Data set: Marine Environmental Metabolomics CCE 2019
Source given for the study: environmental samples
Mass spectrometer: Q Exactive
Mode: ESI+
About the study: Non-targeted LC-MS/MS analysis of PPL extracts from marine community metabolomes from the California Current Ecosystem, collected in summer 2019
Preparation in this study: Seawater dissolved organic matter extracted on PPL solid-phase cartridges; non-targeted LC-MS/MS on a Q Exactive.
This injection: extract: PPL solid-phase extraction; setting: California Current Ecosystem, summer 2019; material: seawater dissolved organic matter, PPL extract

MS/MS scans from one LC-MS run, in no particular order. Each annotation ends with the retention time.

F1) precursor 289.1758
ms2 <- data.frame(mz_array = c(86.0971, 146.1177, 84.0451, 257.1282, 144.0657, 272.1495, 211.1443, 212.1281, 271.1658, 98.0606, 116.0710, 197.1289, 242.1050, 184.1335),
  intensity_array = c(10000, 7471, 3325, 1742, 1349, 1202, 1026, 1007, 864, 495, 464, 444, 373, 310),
  ion = c("C5H12N+", "C7H16NO2+", "C4H6NO+", NA, "C6H10NO3+", "C13H22NO5+ loss of NH3", "C11H19N2O2+ loss of C2H6O3", "C11H18NO3+ loss of C2H7NO2", "C13H23N2O4+ loss of H2O", "C5H8NO+", "C5H10NO2+", "C10H17N2O2+ loss of C3H8O3", NA, NA))
F2) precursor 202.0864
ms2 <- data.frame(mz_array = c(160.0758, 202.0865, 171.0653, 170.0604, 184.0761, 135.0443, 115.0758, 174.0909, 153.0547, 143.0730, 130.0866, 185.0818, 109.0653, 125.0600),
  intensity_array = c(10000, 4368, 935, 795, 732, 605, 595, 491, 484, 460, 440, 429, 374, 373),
  ion = c("C10H10NO+ loss of C2H2O", "C12H12NO2+ precursor", NA, "C11H8NO+ loss of CH4O", "C12H10NO+ loss of H2O", "C8H7O2+ loss of C4H5N", NA, "C11H12NO+ loss of CO", NA, NA, NA, NA, NA, NA))
F3) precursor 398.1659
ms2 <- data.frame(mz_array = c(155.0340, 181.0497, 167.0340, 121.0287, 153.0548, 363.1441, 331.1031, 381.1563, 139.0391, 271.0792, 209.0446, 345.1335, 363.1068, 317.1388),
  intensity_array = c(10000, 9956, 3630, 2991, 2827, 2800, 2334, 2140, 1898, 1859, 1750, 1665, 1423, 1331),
  ion = c("C7H7O4+", "C9H9O4+", "C8H7O4+", "C7H5O2+", "C8H9O3+", NA, "C14H19O9+ loss of CH9NO2", NA, "C7H7O3+", NA, "C10H9O5+", NA, NA, NA))
F4) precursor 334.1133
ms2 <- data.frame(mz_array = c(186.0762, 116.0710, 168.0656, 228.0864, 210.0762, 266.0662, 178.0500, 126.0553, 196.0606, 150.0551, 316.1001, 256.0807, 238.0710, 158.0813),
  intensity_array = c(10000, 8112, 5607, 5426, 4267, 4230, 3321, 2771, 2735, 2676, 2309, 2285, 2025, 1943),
  ion = c("C8H12NO4+", "C5H10NO2+", "C8H10NO3+", "C10H14NO5+", "C10H12NO4+", "C12H12NO6+ loss of CH8O3", "C9H8NO3+", "C6H8NO2+", "C9H10NO4+", "C8H8NO2+", NA, NA, "C11H12NO5+ loss of C2H8O4", "C7H12NO3+"))
F5) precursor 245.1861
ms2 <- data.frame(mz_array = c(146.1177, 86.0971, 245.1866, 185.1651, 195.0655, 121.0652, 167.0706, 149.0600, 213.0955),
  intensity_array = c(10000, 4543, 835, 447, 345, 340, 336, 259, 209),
  ion = c("C7H16NO2+ loss of C5H9NO", "C5H12N+", "C12H25N2O3+ precursor", "C10H21N2O+ loss of C2H4O2", NA, NA, NA, NA, NA))
F6) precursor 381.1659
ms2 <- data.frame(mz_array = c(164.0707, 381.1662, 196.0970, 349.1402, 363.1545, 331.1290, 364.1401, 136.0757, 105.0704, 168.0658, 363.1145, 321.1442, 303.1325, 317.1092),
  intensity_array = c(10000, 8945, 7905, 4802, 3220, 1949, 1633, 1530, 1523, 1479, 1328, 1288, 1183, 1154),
  ion = c("C9H10NO2+", "C18H25N2O7+ precursor", "C10H14NO3+", "C17H21N2O6+ loss of CH4O", "C18H23N2O6+ loss of H2O", "C17H19N2O5+ loss of CH6O2", "C18H22NO7+ loss of NH3", "C8H10NO+", "C8H9+", "C8H10NO3+", NA, "C16H21N2O5+ loss of C2H4O2", "C13H21NO7+•", NA))
F7) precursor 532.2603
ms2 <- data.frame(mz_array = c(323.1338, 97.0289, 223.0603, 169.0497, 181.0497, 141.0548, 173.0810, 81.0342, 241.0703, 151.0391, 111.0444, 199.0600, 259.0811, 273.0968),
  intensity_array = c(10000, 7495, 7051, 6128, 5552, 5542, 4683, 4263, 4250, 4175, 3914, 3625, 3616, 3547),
  ion = c("C13H23O9+", "C5H5O2+", "C11H11O5+", "C8H9O4+", "C9H9O4+", "C7H9O3+", "C8H13O4+", "C5H5O+", "C11H13O6+", "C8H7O3+", "C6H7O2+", "C9H11O5+", "C11H15O7+", "C12H17O7+"))

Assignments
F1 (289.1758): Ion C13H25N2O5+, likely [M+H]+ of C13H24N2O5; structure open. Class: Carboxylic acids and derivatives. Retention 4.20 min.
Structure candidates for C13H24N2O5 [M+H]+, most likely first: COC(=O)C(N)CCC(=O)NC(CC(C)C)C(=O)OC (in silico) (13%) | not listed (87%)
F2 (202.0864): The ion is C12H12NO2+. Retention 4.00 min.
F3 (398.1659): Ion C15H28NO11+, likely [M+NH4]+ of C15H24O11; structure open. Retention 4.34 min.
F4 (334.1133): Tentative composition C13H20NO9+. Retention 3.56 min.
F5 (245.1861): Ion C12H25N2O3+, likely [M+H]+ of C12H24N2O3; structure open. Class: Carboxylic acids and derivatives. Retention 4.26 min.
Structure candidates for C12H24N2O3 [M+H]+, most likely first: COC(=O)C(CC(C)C)NC(=O)C(N)C(C)C (12%) | not listed (88%)
F6 (381.1659): Ion C18H25N2O7+, likely [M+H]+ of C18H24N2O7; structure open. Retention 3.68 min.
F7 (532.2603): Ion C21H42NO14+, likely [M+NH4]+ of C21H38O14; structure open. Class: Organooxygen compounds. Retention 3.76 min.
